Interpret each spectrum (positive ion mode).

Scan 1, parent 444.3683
- vs [>60%]: 377.3056 [C24H41O3+ loss of CH9NO2]
- s [25-60%]: 95.0862 [C7H11+] / 359.2943 [C24H39O2+ loss of CH11NO3]
- m [5-25%]: 81.0705 [C6H9+] / 97.1017 [C7H13+] / 109.1017 [C8H13+] / 121.1015 [C9H13+] / 123.1171 [C9H15+] / 135.1170 [C10H15+] / 409.3336
ID: The ion is C25H50NO5+. Retention time: 11.0 min.

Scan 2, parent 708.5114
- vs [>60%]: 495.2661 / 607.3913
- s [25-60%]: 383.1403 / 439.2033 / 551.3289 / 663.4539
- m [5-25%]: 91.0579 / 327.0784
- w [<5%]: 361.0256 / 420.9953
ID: Not annotated. Retention time: 10.9 min.

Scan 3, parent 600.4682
- vs [>60%]: 89.0603 [C4H9O2+] / 133.0862 [C6H13O3+]
- m [5-25%]: 81.0704 / 85.1018 [C6H13+] / 105.0704 / 177.1127 [C8H17O4+] / 257.2473 [C16H33O2+] / 473.3468 / 475.3477 / 583.4399
ID: Formula C30H62O10, ion [M+NH4]+. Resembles Polidocanol (CCCCCCCCCCCCOCCOCCOCCOCCOCCOCCOCCOCCOCCO) but not peak for peak; possibly an isomer. Chain isomers are possible. Retention time: 10.9 min.

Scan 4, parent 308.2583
- vs [>60%]: 85.0654 [C5H9O+] / 255.2108 [C19H27+ loss of 2 H2O + NH3]
- s [25-60%]: 113.0601 [C6H9O2+] / 273.2213 [C19H29O+ loss of H2O + NH3]
- m [5-25%]: 147.1169 [C11H15+] / 199.1482 / 215.1795 [C16H23+ loss of C3H11NO2] / 231.2106 [C17H27+ loss of C2H7NO2] / 245.2264 [C18H29+ loss of CH5NO2] / 291.2321 [C19H31O2+ loss of NH3]
ID: Likely formula C19H30O2 ([M+NH4]+, ion C19H34NO2+). Retention time: 10.8 min.
Structure candidates for C19H30O2 [M+NH4]+, most likely first: Androsterone, CC12CCC3C(CCC4CC(O)CCC43C)C1CCC2=O: 0.11; 3-Hydroxyandrostan-16-one, CC12CCC3C(CCC4CC(O)CCC43C)C1CC(=O)C2: 0.11; not listed: 0.78

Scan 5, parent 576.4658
- vs [>60%]: 105.0010 [C3H5O2S+]
- m [5-25%]: 85.1019 [C6H13+] / 97.1018 [C7H13+] / 111.1172 [C8H15+] / 123.0114 [C3H7O3S+] / 273.1884 [C15H29O2S+] / 291.1994 [C15H31O3S+] / 345.2091 / 531.4089 [C30H59O5S+ loss of C2H7N]
- w [<5%]: 77.0061 [C2H5OS+]
ID: The ion is C32H66NO5S+. Retention time: 11.3 min.

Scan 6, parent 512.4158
- vs [>60%]: 89.0603 [C4H9O2+]
- s [25-60%]: 133.0861 [C6H13O3+]
- m [5-25%]: 85.1018 [C6H13+] / 117.0914 [C6H13O2+] / 177.1124 [C8H17O4+] / 257.2476 [C16H33O2+] / 327.2014 [C14H31O8+] / 495.3902 [C26H55O8+ loss of NH3]
- w [<5%]: 97.1019 [C7H13+] / 301.2737
ID: The ion is C26H58NO8+. Retention time: 10.9 min.

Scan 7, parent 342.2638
- vs [>60%]: 195.1382 [C12H19O2+]
- s [25-60%]: 255.1593 [C14H23O4+ loss of C5H13N]
- m [5-25%]: 109.1016 [C8H13+] / 139.0755 [C8H11O2+] / 149.1326 [C11H17+] / 151.1484 [C11H19+] / 193.1595 [C13H21O+] / 307.2638 / 325.2382 [C19H33O4+ loss of NH3]
- w [<5%]: 297.2253
ID: The ion is C19H36NO4+. Retention time: 10.7 min.

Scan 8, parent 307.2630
- vs [>60%]: 271.2422 [C20H31+ loss of 2 H2O] / 289.2526 [C20H33O+ loss of H2O]
- s [25-60%]: 95.0861 [C7H11+] / 109.1016 [C8H13+] / 123.1171 [C9H15+] / 135.1170 [C10H15+] / 147.1168 [C11H15+] / 149.1326 [C11H17+] / 203.1797 [C15H23+] / 307.2638 [precursor]
ID: The ion is C20H35O2+. Retention time: 11.0 min.

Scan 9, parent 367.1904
- vs [>60%]: 219.1169 [C17H15+]
- m [5-25%]: 91.0548 [C7H7+] / 204.0935 / 229.1010 / 247.1120 [C18H15O+]
- w [<5%]: 129.0704 / 177.1275 / 205.1015 [C16H13+] / 233.0602 / 275.1071
ID: Tentative composition C23H27O4+. Retention time: 10.8 min.

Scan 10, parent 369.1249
- vs [>60%]: 327.0782 [C18H16O4P+ loss of C3H6]
- s [25-60%]: 219.1172 [C17H15+] / 220.1202 / 221.1236
- m [5-25%]: 91.0549 [C7H7+] / 206.1011 / 233.0363 [C12H10O3P+] / 249.1198 / 328.2347 / 369.1252 [precursor]
ID: Likely formula C21H21O4P ([M+H]+, ion C21H22O4P+). Retention time: 10.7 min.

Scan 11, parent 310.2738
- vs [>60%]: 257.2265 [C19H29+ loss of 2 H2O + NH3] / 275.2371 [C19H31O+ loss of H2O + NH3]
- s [25-60%]: 201.1640 / 293.2478 [C19H33O2+ loss of NH3]
- m [5-25%]: 81.0706 [C6H9+] / 95.0861 [C7H11+] / 109.1016 [C8H13+] / 135.1170 [C10H15+] / 175.1479 / 217.1951 [C16H25+ loss of C3H11NO2]
ID: The ion is C19H36NO2+. Retention time: 10.9 min.

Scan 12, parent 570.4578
- vs [>60%]: 89.0604 [C4H9O2+]
- s [25-60%]: 133.0862 [C6H13O3+]
- m [5-25%]: 85.1018 [C6H13+] / 117.0915 [C6H13O2+] / 177.1123 [C8H17O4+] / 271.2638 [C17H35O2+] / 371.2295 [C16H35O9+] / 553.4343
- w [<5%]: 97.1018 [C7H13+] / 227.2007
ID: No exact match. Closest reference: Polidocanol, CCCCCCCCCCCCOCCOCCOCCOCCOCCOCCOCCOCCOCCO ([M+NH4]+ 600.4681), shifted by -30.0106 (-CH2O). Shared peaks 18, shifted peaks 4. Formula C29H60O9, [M+NH4]+. The formula is firmer than the structure. Retention time: 11.1 min.

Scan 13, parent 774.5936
- vs [>60%]: 89.0604 [C4H9O2+]
- s [25-60%]: 133.0862 [C6H13O3+]
- m [5-25%]: 85.1020 [C6H13+] / 87.0448 [C4H7O2+] / 97.1019 [C7H13+] / 117.0914 [C6H13O2+] / 177.1124 [C8H17O4+]
- w [<5%]: 83.0863 [C6H11+] / 299.2946 [C19H39O2+] / 343.3214
ID: Likely formula C39H80O13 ([M+NH4]+, ion C39H84NO13+). Retention time: 11.5 min.
Structure candidates for C39H80O13 [M+NH4]+, most likely first: CCCCCCCCCCCCCCCOCCOCCOCCOCCOCCOCCOCCOCCOCCOCCOCCOCCO: 0.49; not listed: 0.51

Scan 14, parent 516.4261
- vs [>60%]: 327.2532 [C19H35O4+] / 355.2845 [C21H39O4+]
- s [25-60%]: 127.1120 [C8H15O+]
- m [5-25%]: 81.0705 [C6H9+] / 85.1019 [C6H13+] / 95.0861 [C7H11+] / 109.1017 [C8H13+] / 155.1432 [C10H19O+]
- w [<5%]: 137.1329
ID: Likely formula C29H54O6 ([M+NH4]+, ion C29H58NO6+). Retention time: 11.2 min.

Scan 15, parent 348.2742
- vs [>60%]: 89.0239 [C3H5O3+] / 145.0861 [C7H13O3+]
- m [5-25%]: 81.0707 [C6H9+] / 111.0446 [C6H7O2+] / 307.2101
- w [<5%]: 95.0861 / 215.1632 / 303.2138
ID: Likely formula C18H34O5 ([M+NH4]+, ion C18H38NO5+). Retention time: 10.8 min.

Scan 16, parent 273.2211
- vs [>60%]: 273.2217 [precursor]
- m [5-25%]: 95.0862 [C7H11+] / 121.0653 [C8H9O+] / 255.2121 [C19H27+ loss of H2O]
- w [<5%]: 107.0860 [C8H11+] / 147.1176 [C11H15+] / 191.1434 [C13H19O+ loss of C6H10] / 203.1436 [C14H19O+ loss of C5H10] / 217.1593 [C15H21O+ loss of C4H8] / 256.0913
ID: The ion is C19H29O+. Retention time: 11.3 min.

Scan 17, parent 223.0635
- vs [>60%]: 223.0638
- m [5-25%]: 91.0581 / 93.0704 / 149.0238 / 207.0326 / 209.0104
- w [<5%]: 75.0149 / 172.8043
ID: Unassigned. Retention time: 10.9 min.

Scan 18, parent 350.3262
- vs [>60%]: 89.0603 / 151.0966 [C6H15O4+]
- m [5-25%]: 133.0861 / 165.0911 / 294.2429
- w [<5%]: 85.1018 / 107.0706 [C4H11O3+] / 130.1592 / 234.1858 / 315.2312
ID: Likely formula C19H40O4 ([M+NH4]+, ion C19H44NO4+). Likely class: Organooxygen compounds. Retention time: 11.1 min.
Structure candidates for C19H40O4 [M+NH4]+, most likely first: 2-[2-(2-tridecoxyethoxy)ethoxy]ethanol, CCCCCCCCCCCCCOCCOCCOCCO: 0.50; 2-[2-(2-tridecan-2-yloxyethoxy)ethoxy]ethanol, CCCCCCCCCCCC(C)OCCOCCOCCO: 0.09; not listed: 0.41

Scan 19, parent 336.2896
- vs [>60%]: 147.1169 [C11H15+] / 273.2219 [C19H29O+ loss of C2H9NO]
- s [25-60%]: 85.0653 [C5H9O+] / 89.0603 / 105.0703 [C8H9+] / 109.1017 [C8H13+] / 151.0972 / 159.1167 [C12H15+] / 255.2107 [C19H27+ loss of C2H11NO2] / 295.2099
ID: The ion is C21H38NO2+. Retention time: 10.8 min.

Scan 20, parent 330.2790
- vs [>60%]: 162.0914 [C10H12NO+] / 274.2165 [C18H28NO+ loss of C4H8]
- s [25-60%]: 330.2792 [precursor]
- w [<5%]: 137.1326 / 157.8400 / 211.2066 / 226.0575
ID: The ion is C22H36NO+. Retention time: 11.0 min.
Structure candidates for C22H35NO [M+H]+, most likely first: 1-(2,4,6-tritert-butylphenyl)pyrrolidin-2-one, CC(C)(C)c1cc(C(C)(C)C)c(N2CCCC2=O)c(C(C)(C)C)c1: 0.13; N-(2,4,6-tritert-butylphenyl)but-2-enamide, CC=CC(=O)Nc1c(C(C)(C)C)cc(C(C)(C)C)cc1C(C)(C)C: 0.09; not listed: 0.78

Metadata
Source given for the study: environmental samples
MS platform: Q Exactive
Study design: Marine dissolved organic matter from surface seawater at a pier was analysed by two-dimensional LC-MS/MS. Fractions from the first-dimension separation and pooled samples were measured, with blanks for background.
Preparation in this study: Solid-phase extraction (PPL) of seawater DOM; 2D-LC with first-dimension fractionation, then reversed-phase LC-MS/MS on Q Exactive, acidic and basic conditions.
Method: acidic mobile phase
Material: seawater dissolved organic matter
Setting: surface seawater, pier
Project: 2D-DOM I
Keywords: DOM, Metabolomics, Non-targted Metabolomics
